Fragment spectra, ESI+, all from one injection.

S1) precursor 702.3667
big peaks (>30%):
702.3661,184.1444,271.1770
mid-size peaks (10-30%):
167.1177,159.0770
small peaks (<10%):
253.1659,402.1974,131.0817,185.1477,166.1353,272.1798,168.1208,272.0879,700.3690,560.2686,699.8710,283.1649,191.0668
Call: Formula C37H45F2N9O3 ([M+H]+), rings plus double bonds: 19. No structure assigned. Retention 286 s.

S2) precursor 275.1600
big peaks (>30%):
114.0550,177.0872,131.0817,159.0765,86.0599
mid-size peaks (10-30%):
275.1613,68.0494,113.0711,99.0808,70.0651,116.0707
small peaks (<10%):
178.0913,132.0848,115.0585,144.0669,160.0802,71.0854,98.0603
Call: Likely formula C12H22N2O5 ([M+H]+, ion C12H23N2O5+). Likely class: Carboxylic acids and derivatives. Retention 287 s.

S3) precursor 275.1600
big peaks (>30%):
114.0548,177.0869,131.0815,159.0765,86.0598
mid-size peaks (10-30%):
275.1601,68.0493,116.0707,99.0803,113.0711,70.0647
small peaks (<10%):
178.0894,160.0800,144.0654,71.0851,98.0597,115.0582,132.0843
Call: Likely formula C12H22N2O5 ([M+H]+, ion C12H23N2O5+). Retention 288 s.

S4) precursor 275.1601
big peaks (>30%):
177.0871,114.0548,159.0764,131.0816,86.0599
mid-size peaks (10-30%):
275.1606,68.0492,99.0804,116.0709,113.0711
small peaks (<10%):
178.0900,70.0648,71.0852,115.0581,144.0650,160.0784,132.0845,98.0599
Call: Likely formula C12H22N2O5 ([M+H]+, ion C12H23N2O5+). Retention 290 s.

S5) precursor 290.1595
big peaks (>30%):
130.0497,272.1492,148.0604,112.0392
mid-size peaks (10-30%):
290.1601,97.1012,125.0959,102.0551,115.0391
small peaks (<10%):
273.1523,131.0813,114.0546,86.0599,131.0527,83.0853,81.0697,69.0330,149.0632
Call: Likely formula C13H23NO6 ([M+H]+, ion C13H24NO6+). Likely class: Carboxylic acids and derivatives. Retention 297 s.
Possible structures for C13H23NO6 [M+H]+ (probability): 2-(3-hydroxyoctanoylamino)pentanedioic acid, CCCCCC(O)CC(=O)NC(CCC(=O)O)C(=O)O (in silico), p=0.15 | O=C(O)CCC(NC(=O)CCCCCCCO)C(=O)O (in silico), p=0.03 | something else, p=0.82

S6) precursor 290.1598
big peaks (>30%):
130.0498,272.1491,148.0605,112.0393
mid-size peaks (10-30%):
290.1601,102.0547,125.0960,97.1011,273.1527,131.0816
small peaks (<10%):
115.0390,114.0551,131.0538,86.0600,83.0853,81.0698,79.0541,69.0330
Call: Likely formula C13H23NO6 ([M+H]+, ion C13H24NO6+). Likely class: Carboxylic acids and derivatives. Retention 298 s.
Possible structures for C13H23NO6 [M+H]+ (probability): 2-(3-hydroxyoctanoylamino)pentanedioic acid, CCCCCC(O)CC(=O)NC(CCC(=O)O)C(=O)O (in silico), p=0.15 | O=C(O)CCC(NC(=O)CCCCCCCO)C(=O)O (in silico), p=0.03 | something else, p=0.82

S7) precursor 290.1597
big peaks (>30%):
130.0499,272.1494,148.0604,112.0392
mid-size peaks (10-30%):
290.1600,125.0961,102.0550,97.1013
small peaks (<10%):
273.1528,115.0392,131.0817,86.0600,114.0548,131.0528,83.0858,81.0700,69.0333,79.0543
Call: Likely formula C13H23NO6 ([M+H]+, ion C13H24NO6+). Likely class: Carboxylic acids and derivatives. Retention 300 s.
Possible structures for C13H23NO6 [M+H]+ (probability): 2-(3-hydroxyoctanoylamino)pentanedioic acid, CCCCCC(O)CC(=O)NC(CCC(=O)O)C(=O)O (in silico), p=0.15 | O=C(O)CCC(NC(=O)CCCCCCCO)C(=O)O (in silico), p=0.03 | something else, p=0.82

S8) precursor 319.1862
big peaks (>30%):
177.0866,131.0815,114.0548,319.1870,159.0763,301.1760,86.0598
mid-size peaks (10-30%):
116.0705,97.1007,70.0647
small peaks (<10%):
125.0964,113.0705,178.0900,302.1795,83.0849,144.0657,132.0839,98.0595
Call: Likely formula C14H26N2O6 ([M+H]+, ion C14H27N2O6+). Retention 300 s.

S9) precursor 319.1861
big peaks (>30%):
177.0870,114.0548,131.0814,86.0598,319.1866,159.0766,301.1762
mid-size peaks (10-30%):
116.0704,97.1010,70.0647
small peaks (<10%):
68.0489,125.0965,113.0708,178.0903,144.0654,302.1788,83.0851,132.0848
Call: Likely formula C14H26N2O6 ([M+H]+, ion C14H27N2O6+). Likely class: Carboxylic acids and derivatives. Retention 301 s.

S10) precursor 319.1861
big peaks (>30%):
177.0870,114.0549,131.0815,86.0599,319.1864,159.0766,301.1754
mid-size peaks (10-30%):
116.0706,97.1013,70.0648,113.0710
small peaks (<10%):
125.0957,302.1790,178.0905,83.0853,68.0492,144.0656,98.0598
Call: Likely formula C14H26N2O6 ([M+H]+, ion C14H27N2O6+). Likely class: Carboxylic acids and derivatives. Retention 302 s.

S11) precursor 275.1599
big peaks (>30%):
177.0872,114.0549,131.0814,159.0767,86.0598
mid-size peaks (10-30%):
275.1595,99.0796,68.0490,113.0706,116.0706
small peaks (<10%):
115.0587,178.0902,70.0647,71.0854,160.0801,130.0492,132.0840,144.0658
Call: Likely formula C12H22N2O5 ([M+H]+, ion C12H23N2O5+). Likely class: Carboxylic acids and derivatives. Retention 303 s.

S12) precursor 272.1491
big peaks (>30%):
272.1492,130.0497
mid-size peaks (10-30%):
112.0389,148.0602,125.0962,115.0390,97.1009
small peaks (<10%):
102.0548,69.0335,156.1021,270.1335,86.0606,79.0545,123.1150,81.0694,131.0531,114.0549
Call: The ion is C13H22NO5+. Likely class: Carboxylic acids and derivatives. Retention 309 s.

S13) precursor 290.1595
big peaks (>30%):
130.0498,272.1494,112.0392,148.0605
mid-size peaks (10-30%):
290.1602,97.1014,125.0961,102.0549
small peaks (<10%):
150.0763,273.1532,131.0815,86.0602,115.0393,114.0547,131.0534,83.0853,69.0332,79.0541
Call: Likely formula C13H23NO6 ([M+H]+, ion C13H24NO6+). Retention 313 s.
Possible structures for C13H23NO6 [M+H]+ (probability): 2-(3-hydroxyoctanoylamino)pentanedioic acid, CCCCCC(O)CC(=O)NC(CCC(=O)O)C(=O)O (in silico), p=0.15 | O=C(O)CCC(NC(=O)CCCCCCCO)C(=O)O (in silico), p=0.03 | something else, p=0.82

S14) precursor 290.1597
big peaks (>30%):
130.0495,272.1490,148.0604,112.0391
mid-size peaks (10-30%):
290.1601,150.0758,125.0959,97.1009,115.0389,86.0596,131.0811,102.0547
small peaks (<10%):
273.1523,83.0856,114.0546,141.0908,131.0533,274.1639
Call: Likely formula C13H23NO6 ([M+H]+, ion C13H24NO6+). Retention 314 s.
Possible structures for C13H23NO6 [M+H]+ (probability): 2-(3-hydroxyoctanoylamino)pentanedioic acid, CCCCCC(O)CC(=O)NC(CCC(=O)O)C(=O)O (in silico), p=0.15 | O=C(O)CCC(NC(=O)CCCCCCCO)C(=O)O (in silico), p=0.03 | something else, p=0.82

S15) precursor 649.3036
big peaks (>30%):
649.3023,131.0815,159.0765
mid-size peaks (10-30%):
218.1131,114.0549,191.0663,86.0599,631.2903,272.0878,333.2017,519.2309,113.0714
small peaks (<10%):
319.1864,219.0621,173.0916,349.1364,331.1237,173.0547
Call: Likely formula C26H44N6O13 ([M+H]+, ion C26H45N6O13+). Retention 315 s.

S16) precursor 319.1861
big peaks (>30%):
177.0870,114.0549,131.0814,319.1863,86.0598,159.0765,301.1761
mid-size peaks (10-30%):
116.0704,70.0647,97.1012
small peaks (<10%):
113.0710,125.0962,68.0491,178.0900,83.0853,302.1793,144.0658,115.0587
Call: The ion is C14H27N2O6+. Likely class: Carboxylic acids and derivatives. Retention 315 s.

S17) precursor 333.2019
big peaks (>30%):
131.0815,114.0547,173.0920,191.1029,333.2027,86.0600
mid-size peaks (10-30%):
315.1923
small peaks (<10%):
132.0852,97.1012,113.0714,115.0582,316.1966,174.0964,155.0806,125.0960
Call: Likely formula C15H28N2O6 ([M+H]+, ion C15H29N2O6+). Retention 316 s.

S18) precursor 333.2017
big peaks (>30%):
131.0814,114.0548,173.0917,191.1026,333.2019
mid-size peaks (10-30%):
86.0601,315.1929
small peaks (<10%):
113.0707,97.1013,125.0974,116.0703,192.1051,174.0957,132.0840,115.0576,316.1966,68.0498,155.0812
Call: Likely formula C15H28N2O6 ([M+H]+, ion C15H29N2O6+). Likely class: Carboxylic acids and derivatives. Retention 317 s.

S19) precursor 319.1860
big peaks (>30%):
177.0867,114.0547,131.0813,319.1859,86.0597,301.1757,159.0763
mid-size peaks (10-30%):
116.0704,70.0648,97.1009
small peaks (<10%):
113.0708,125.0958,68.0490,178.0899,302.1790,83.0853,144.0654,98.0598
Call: The ion is C14H27N2O6+. Likely class: Carboxylic acids and derivatives. Retention 318 s.

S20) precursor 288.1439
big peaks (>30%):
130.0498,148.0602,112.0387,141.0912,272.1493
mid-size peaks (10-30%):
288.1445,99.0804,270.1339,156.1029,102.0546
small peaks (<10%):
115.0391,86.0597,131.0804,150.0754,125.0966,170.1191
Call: Likely formula C13H21NO6 ([M+H]+, ion C13H22NO6+). Likely class: Carboxylic acids and derivatives. Retention 318 s.
Possible structures for C13H21NO6 [M+H]+ (probability): CCCCCC(=O)CC(=O)NC(CCC(=O)O)C(=O)O (in silico), p=0.17 | something else, p=0.83

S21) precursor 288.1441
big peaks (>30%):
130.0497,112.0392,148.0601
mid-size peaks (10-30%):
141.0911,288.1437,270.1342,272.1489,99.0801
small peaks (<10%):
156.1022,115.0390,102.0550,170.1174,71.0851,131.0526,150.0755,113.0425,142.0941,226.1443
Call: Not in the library, but it fragments like Glu-C7:0 (CCCCCCC(=O)NC(CCC(=O)O)C(=O)O) offset by +27.9949 = +CO. Ion C13H22NO6+, neutral C13H21NO6. The formula is firmer than the structure. Retention 321 s.

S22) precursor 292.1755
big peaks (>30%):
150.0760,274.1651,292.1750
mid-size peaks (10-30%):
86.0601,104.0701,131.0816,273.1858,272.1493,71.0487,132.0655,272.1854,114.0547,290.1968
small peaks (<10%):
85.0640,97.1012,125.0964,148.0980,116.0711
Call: Likely formula C13H25NO6 ([M+H]+, ion C13H26NO6+). Retention 326 s.

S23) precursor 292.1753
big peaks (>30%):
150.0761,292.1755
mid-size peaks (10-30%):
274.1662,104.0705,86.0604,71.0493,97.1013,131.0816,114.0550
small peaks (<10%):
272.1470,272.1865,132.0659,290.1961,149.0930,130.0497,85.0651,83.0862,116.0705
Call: Likely formula C13H25NO6 ([M+H]+, ion C13H26NO6+). Retention 327 s.

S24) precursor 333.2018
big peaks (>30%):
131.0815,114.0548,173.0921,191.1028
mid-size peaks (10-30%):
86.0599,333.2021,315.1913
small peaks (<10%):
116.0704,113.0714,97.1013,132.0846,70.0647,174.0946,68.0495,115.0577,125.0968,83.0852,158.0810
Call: The ion is C15H29N2O6+. Likely class: Carboxylic acids and derivatives. Retention 329 s.

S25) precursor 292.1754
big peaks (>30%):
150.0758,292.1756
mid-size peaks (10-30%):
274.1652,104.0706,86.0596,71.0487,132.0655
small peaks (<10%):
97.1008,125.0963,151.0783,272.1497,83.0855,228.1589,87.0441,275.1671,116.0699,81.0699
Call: Level 3: related to the [M+H]+ ion of a known compound, CCCCCC(O)CC(=O)NC(CCO)C(=O)O, with +CH2O (+30.0106 Da). Formula C13H25NO6, [M+H]+. The formula is firmer than the structure. Retention 329 s.

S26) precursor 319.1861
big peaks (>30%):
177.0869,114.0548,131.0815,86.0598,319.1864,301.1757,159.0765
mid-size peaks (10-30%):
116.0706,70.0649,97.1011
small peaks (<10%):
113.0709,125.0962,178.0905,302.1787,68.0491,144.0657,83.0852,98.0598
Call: The ion is C14H27N2O6+. Likely class: Carboxylic acids and derivatives. Retention 331 s.

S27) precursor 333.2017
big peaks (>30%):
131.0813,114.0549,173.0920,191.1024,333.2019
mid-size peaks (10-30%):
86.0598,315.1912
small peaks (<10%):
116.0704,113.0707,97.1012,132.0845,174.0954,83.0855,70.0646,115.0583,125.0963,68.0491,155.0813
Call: The ion is C15H29N2O6+. Likely class: Carboxylic acids and derivatives. Retention 331 s.

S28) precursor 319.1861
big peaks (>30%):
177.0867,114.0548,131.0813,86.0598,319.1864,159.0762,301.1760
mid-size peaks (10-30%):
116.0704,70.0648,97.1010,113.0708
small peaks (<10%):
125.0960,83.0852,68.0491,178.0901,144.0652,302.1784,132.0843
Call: The ion is C14H27N2O6+. Likely class: Carboxylic acids and derivatives. Retention 332 s.

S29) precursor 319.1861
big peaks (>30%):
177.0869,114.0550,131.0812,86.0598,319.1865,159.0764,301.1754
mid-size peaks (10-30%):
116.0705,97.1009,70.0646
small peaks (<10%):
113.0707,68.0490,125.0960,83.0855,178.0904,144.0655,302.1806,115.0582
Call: The ion is C14H27N2O6+. Likely class: Carboxylic acids and derivatives. Retention 334 s.

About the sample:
Organism: Burkholderia cenocepacia
Acquired on: impact II
Genotype: hmgA mutant (pyomelanin-producing)
Method: positive mode, impact II
Medium: M9 minimal medium
Strain: K56-2
Project: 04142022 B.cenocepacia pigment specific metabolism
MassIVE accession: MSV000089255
